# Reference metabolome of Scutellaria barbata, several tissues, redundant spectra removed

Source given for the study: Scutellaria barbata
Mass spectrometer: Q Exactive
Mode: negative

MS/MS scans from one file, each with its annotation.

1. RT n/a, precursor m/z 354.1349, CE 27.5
{65.0032, 8} "C4HO-"
{65.9986, 19} "C3NO-"
{68.9981, 4} "C3HO2-"
{81.0221, 4}
{96.0094, 5} "C4H2NO2-"
{108.0094, 3}
{109.0170, 20} "C5H3NO2-•"
{110.0013, 4}
{120.0090, 9}
{121.0172, 17}
{136.0040, 10}
{136.9882, 5}
{137.0120, 10}
{137.9957, 3}
{163.9985, 8}
{164.9850, 13}
{165.0068, 92}
{166.0098, 2}
{171.0459, 2}
{178.0150, 5}
{240.0670, 3}
{241.0744, 3}
{268.0616, 26} "C15H10NO4- loss of C5H10O"
{269.0450, 22} "C15H9O5- loss of C5H11N"
{269.0701, 100} "C15H11NO4-•"
{270.0490, 3}
{270.0748, 15}
{354.1353, 73} "C20H20NO5- (precursor)"
Best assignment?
C20H20NO5-; most likely C20H21NO5 as [M-H]-. No structure assigned.

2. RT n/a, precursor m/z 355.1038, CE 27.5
{59.0139, 30} "C2H3O2-"
{71.0139, 10} "C3H3O2-"
{85.0295, 4} "C4H5O2-"
{89.0247, 5} "C3H5O3-"
{108.0220, 8}
{109.0296, 4}
{117.0347, 13} "C8H5O-"
{119.0500, 4} "C8H7O-"
{132.0220, 11}
{133.0296, 4} "C8H5O2-"
{134.0376, 27} "C8H6O2-•"
{135.0453, 8} "C8H7O2-"
{136.0168, 93} "C7H4O3-•"
{149.0248, 4} "C8H5O3-"
{149.0604, 6} "C9H9O2-"
{151.0038, 4}
{151.0403, 100} "C8H7O3-"
{152.0434, 4}
{160.0167, 50}
{161.0237, 6} "C9H5O3- loss of C7H14O6"
{175.0401, 60} "C10H7O3- loss of C6H12O6"
{176.0462, 6}
{191.0712, 7} "C11H11O3- loss of C5H8O6"
{193.0507, 26} "C10H9O4- loss of C6H10O5"
{217.0508, 6} "C12H9O4- loss of C4H10O5"
{235.0617, 16} "C12H11O5- loss of C4H8O4"
{265.0720, 7} "C13H13O6- loss of C3H6O3"
{295.0823, 17} "C14H15O7- loss of C2H4O2"
Which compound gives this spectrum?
The ion is C16H19O9-.

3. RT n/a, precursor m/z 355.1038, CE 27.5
{59.0138, 14} "C2H3O2-"
{71.0139, 5} "C3H3O2-"
{89.0244, 4}
{132.0219, 16}
{134.0377, 9}
{149.0612, 3}
{160.0167, 67}
{161.0198, 3}
{175.0402, 100} "C10H7O3- loss of C6H12O6"
{176.0437, 5}
{178.0273, 4}
{191.0712, 3}
{193.0508, 19} "C10H9O4- loss of C6H10O5"
{217.0506, 6} "C12H9O4- loss of C4H10O5"
{235.0613, 3}
{295.0835, 2}
{355.1032, 6} "C16H19O9- (precursor)"
Which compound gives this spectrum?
C16H19O9-; most likely C16H20O9 as [M-H]-. No structure assigned.
Chance of each structure for C16H20O9 [M-H]-: COc1cc(C=CC(=O)OC2C(O)OC(CO)C(O)C2O)ccc1O: 0.47 | HY-N2723, COc1cc(C=CC(=O)OCC2OC(O)C(O)C(O)C2O)ccc1O: 0.04 | Feruloyl Hexoside, COc1cc(C=CC(=O)OC2OC(CO)C(O)C(O)C2O)ccc1O: 0.04 | other: 0.45

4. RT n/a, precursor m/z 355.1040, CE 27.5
{59.0138, 11} "C2H3O2-"
{71.0139, 6} "C3H3O2-"
{89.0247, 3}
{93.0347, 3}
{113.0247, 4}
{117.0348, 28} "C8H5O-"
{119.0503, 3}
{132.0218, 16}
{134.0376, 8}
{135.0455, 7} "C8H7O2-"
{149.0611, 4}
{160.0167, 67}
{161.0219, 4}
{175.0402, 100} "C10H7O3- loss of C6H12O6"
{176.0434, 7}
{191.0717, 4}
{193.0508, 16} "C10H9O4- loss of C6H10O5"
{217.0505, 6} "C12H9O4- loss of C4H10O5"
{235.0615, 3}
{281.0826, 7}
What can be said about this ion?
C16H19O9-; most likely C16H20O9 as [M-H]-. No structure assigned. Class: Cinnamic acids and derivatives.
Chance of each structure for C16H20O9 [M-H]-: COc1cc(C=CC(=O)OC2C(O)OC(CO)C(O)C2O)ccc1O: 0.47 | HY-N2723, COc1cc(C=CC(=O)OCC2OC(O)C(O)C(O)C2O)ccc1O: 0.04 | Feruloyl Hexoside, COc1cc(C=CC(=O)OC2OC(CO)C(O)C(O)C2O)ccc1O: 0.04 | other: 0.45

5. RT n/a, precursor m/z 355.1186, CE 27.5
{59.0139, 3} "C2H3O2-"
{71.0141, 2}
{93.0348, 5} "C6H5O-"
{117.0348, 53} "C8H5O-"
{118.0379, 3}
{119.0503, 2}
{134.0376, 3}
{135.0456, 6} "C8H7O2-"
{149.0610, 5} "C9H9O2-"
{159.0447, 2} "C10H7O2- loss of C10H12O4"
{160.0168, 3}
{161.0243, 3} "C9H5O3- loss of C11H14O3"
{173.0607, 2} "C11H9O2- loss of C9H10O4"
{175.0401, 5} "C10H7O3- loss of C10H12O3"
{191.0719, 4} "C11H11O3- loss of C9H8O3"
{193.0510, 4} "C10H9O4- loss of C10H10O2"
{217.0504, 3} "C12H9O4- loss of C8H10O2"
{235.0619, 3} "C12H11O5- loss of C8H8O"
{235.0979, 4} "C13H15O4- loss of C7H4O2"
{253.0519, 3} "C15H9O4- loss of C5H10O2"
{267.1031, 3} "C17H15O3- loss of C3H4O3"
{281.0823, 13} "C17H13O4- loss of C3H6O2"
{293.0826, 4} "C18H13O4- loss of C2H6O2"
{295.0832, 2}
{311.0928, 4} "C18H15O5- loss of C2H4O"
{311.1299, 3} "C19H19O4- loss of CO2"
{337.1079, 3} "C20H17O5- loss of H2O"
{355.1188, 100} "C20H19O6- (precursor)"
Best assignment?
The ion is C20H19O6-.

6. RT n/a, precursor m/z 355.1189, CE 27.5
{117.0349, 17} "C8H5O-"
{119.0505, 31} "C8H7O-"
{147.0456, 8} "C9H7O2-"
{175.0402, 80} "C10H7O3- loss of C10H12O3"
{176.0480, 41} "C10H8O3-•"
{189.0561, 11} "C11H9O3- loss of C9H10O3"
{190.0635, 34} "C11H10O3-•"
{204.0427, 18} "C11H8O4-•"
{208.0378, 12} "C10H8O5-•"
{217.0503, 9} "C12H9O4- loss of C8H10O2"
{218.0583, 10} "C12H10O4-•"
{219.0665, 36} "C12H11O4- loss of C8H8O2"
{222.0535, 16} "C11H10O5-•"
{239.0705, 8}
{267.0662, 16} "C16H11O4- loss of C4H8O2"
{279.0661, 34} "C17H11O4- loss of C3H8O2"
{291.0679, 13}
{295.0619, 28} "C17H11O5- loss of C3H8O"
{296.0678, 11}
{306.0912, 8}
{307.0614, 29} "C18H11O5- loss of C2H8O"
{310.0849, 12} "C18H14O5-•"
{311.0927, 15} "C18H15O5- loss of C2H4O"
{322.0850, 25} "C19H14O5-•"
{325.1075, 38} "C19H17O5- loss of CH2O"
{337.1087, 39} "C20H17O5- loss of H2O"
{340.0946, 8}
{355.1192, 100} "C20H19O6- (precursor)"
What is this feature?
The ion is C20H19O6-.

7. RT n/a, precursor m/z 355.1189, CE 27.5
{59.0137, 2}
{68.9983, 8} "C3HO2-"
{93.0346, 8} "C6H5O-"
{110.0010, 12}
{117.0350, 6} "C8H5O-"
{119.0504, 100} "C8H7O-"
{120.0538, 5}
{121.0298, 6} "C7H5O2-"
{136.9882, 3}
{137.0607, 4}
{139.0767, 12} "C8H11O2-"
{145.0297, 23} "C9H5O2-"
{161.0612, 5} "C10H9O2- loss of C10H10O4"
{163.0768, 2}
{165.0559, 48} "C9H9O3- loss of C11H10O3"
{166.0603, 3}
{185.0612, 4}
{191.0711, 4} "C11H11O3- loss of C9H8O3"
{209.0820, 7} "C11H13O4- loss of C9H6O2"
{235.0611, 3}
{257.0459, 2}
{285.1136, 20} "C17H17O4- loss of C3H2O2"
{286.1173, 2}
{355.1194, 12} "C20H19O6- (precursor)"
Best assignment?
The ion is C20H19O6-.

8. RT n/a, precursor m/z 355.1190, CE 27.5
{117.0345, 11} "C8H5O-"
{119.0503, 22} "C8H7O-"
{147.0452, 10} "C9H7O2-"
{175.0403, 57} "C10H7O3- loss of C10H12O3"
{176.0482, 32} "C10H8O3-•"
{190.0641, 31} "C11H10O3-•"
{204.0428, 9} "C11H8O4-•"
{208.0388, 8} "C10H8O5-•"
{217.0508, 14} "C12H9O4- loss of C8H10O2"
{218.0586, 10} "C12H10O4-•"
{219.0664, 35} "C12H11O4- loss of C8H8O2"
{222.0537, 15} "C11H10O5-•"
{239.0704, 5}
{263.0973, 11}
{267.0659, 9} "C16H11O4- loss of C4H8O2"
{279.0653, 20}
{291.0664, 12} "C18H11O4- loss of C2H8O2"
{294.0904, 6} "C18H14O4-•"
{295.0622, 29} "C17H11O5- loss of C3H8O"
{296.0646, 5}
{306.0903, 10} "C19H14O4-•"
{307.0615, 32} "C18H11O5- loss of C2H8O"
{310.0843, 20} "C18H14O5-•"
{311.0917, 17}
{322.0858, 24} "C19H14O5-•"
{325.1079, 39} "C19H17O5- loss of CH2O"
{337.1094, 27} "C20H17O5- loss of H2O"
{355.1191, 100} "C20H19O6- (precursor)"
What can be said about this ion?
The ion is C20H19O6-.

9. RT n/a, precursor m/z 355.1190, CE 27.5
{93.0346, 9} "C6H5O-"
{117.0348, 58} "C8H5O-"
{118.0379, 2}
{119.0501, 2}
{135.0454, 2}
{145.0661, 2}
{147.0817, 1}
{149.0611, 5} "C9H9O2-"
{159.0456, 4} "C10H7O2- loss of C10H12O4"
{161.0247, 3} "C9H5O3- loss of C11H14O3"
{173.0607, 4} "C11H9O2- loss of C9H10O4"
{191.0714, 4} "C11H11O3- loss of C9H8O3"
{193.0869, 2}
{201.0561, 1}
{217.0512, 3} "C12H9O4- loss of C8H10O2"
{235.0978, 4} "C13H15O4- loss of C7H4O2"
{237.0561, 2}
{253.0516, 1}
{265.0516, 2}
{265.0860, 3}
{267.1024, 4} "C17H15O3- loss of C3H4O3"
{281.0813, 3} "C17H13O4- loss of C3H6O2"
{283.0987, 1}
{293.0817, 4} "C18H13O4- loss of C2H6O2"
{311.0931, 10} "C18H15O5- loss of C2H4O"
{312.0966, 2}
{337.1085, 3} "C20H17O5- loss of H2O"
{355.1188, 100} "C20H19O6- (precursor)"
What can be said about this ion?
The ion is C20H19O6-.

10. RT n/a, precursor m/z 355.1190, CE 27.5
{93.0347, 9} "C6H5O-"
{117.0348, 71} "C8H5O-"
{118.0381, 3}
{119.0502, 3}
{135.0454, 3} "C8H7O2-"
{137.0610, 2}
{145.0659, 3}
{149.0610, 7} "C9H9O2-"
{159.0458, 5} "C10H7O2- loss of C10H12O4"
{161.0247, 2}
{171.0443, 2}
{173.0605, 4} "C11H9O2- loss of C9H10O4"
{191.0712, 5} "C11H11O3- loss of C9H8O3"
{193.0869, 2}
{201.0556, 2}
{217.0506, 3} "C12H9O4- loss of C8H10O2"
{235.0975, 5} "C13H15O4- loss of C7H4O2"
{237.0557, 4} "C15H9O3- loss of C5H10O3"
{239.1082, 2}
{253.0514, 2}
{265.0507, 3}
{265.0870, 4} "C17H13O3- loss of C3H6O3"
{267.1023, 4} "C17H15O3- loss of C3H4O3"
{281.0820, 3} "C17H13O4- loss of C3H6O2"
{293.0825, 5} "C18H13O4- loss of C2H6O2"
{311.0929, 9} "C18H15O5- loss of C2H4O"
{337.1076, 4} "C20H17O5- loss of H2O"
{355.1189, 100} "C20H19O6- (precursor)"
Best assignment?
The ion is C20H19O6-.

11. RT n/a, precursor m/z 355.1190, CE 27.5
{59.0138, 3} "C2H3O2-"
{71.0138, 2} "C3H3O2-"
{89.0247, 2}
{93.0344, 6} "C6H5O-"
{97.0657, 2}
{117.0348, 54} "C8H5O-"
{118.0382, 2}
{119.0502, 6} "C8H7O-"
{130.0878, 2}
{135.0454, 3} "C8H7O2-"
{149.0611, 3} "C9H9O2-"
{159.0453, 3} "C10H7O2- loss of C10H12O4"
{161.0250, 4} "C9H5O3- loss of C11H14O3"
{173.0610, 2} "C11H9O2- loss of C9H10O4"
{175.0772, 2}
{191.0721, 2} "C11H11O3- loss of C9H8O3"
{201.0560, 1}
{217.0518, 1}
{235.0972, 3} "C13H15O4- loss of C7H4O2"
{237.0555, 2}
{253.0505, 2}
{267.1026, 3} "C17H15O3- loss of C3H4O3"
{281.0824, 15} "C17H13O4- loss of C3H6O2"
{293.0830, 2} "C18H13O4- loss of C2H6O2"
{311.0930, 6} "C18H15O5- loss of C2H4O"
{311.1268, 1}
{337.1092, 3} "C20H17O5- loss of H2O"
{355.1189, 100} "C20H19O6- (precursor)"
What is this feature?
The ion is C20H19O6-.

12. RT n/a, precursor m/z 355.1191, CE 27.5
{65.0033, 4} "C4HO-"
{68.9983, 7} "C3HO2-"
{93.0347, 9} "C6H5O-"
{97.0659, 3}
{110.0011, 12}
{117.0348, 5} "C8H5O-"
{119.0504, 100} "C8H7O-"
{120.0535, 4}
{121.0298, 5} "C7H5O2-"
{135.0453, 2}
{136.9878, 6}
{137.0611, 5} "C8H9O2-"
{139.0766, 12} "C8H11O2-"
{145.0297, 21} "C9H5O2-"
{161.0614, 5} "C10H9O2- loss of C10H10O4"
{163.0765, 2}
{165.0558, 50} "C9H9O3- loss of C11H10O3"
{166.0593, 3}
{185.0611, 8} "C12H9O2- loss of C8H10O4"
{191.0710, 4}
{203.0714, 4} "C12H11O3- loss of C8H8O3"
{209.0820, 8} "C11H13O4- loss of C9H6O2"
{229.0503, 3}
{231.0670, 2}
{257.0450, 5} "C14H9O5- loss of C6H10O"
{285.1135, 19} "C17H17O4- loss of C3H2O2"
{286.1160, 3}
{355.1198, 15} "C20H19O6- (precursor)"
Which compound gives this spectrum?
The ion is C20H19O6-.
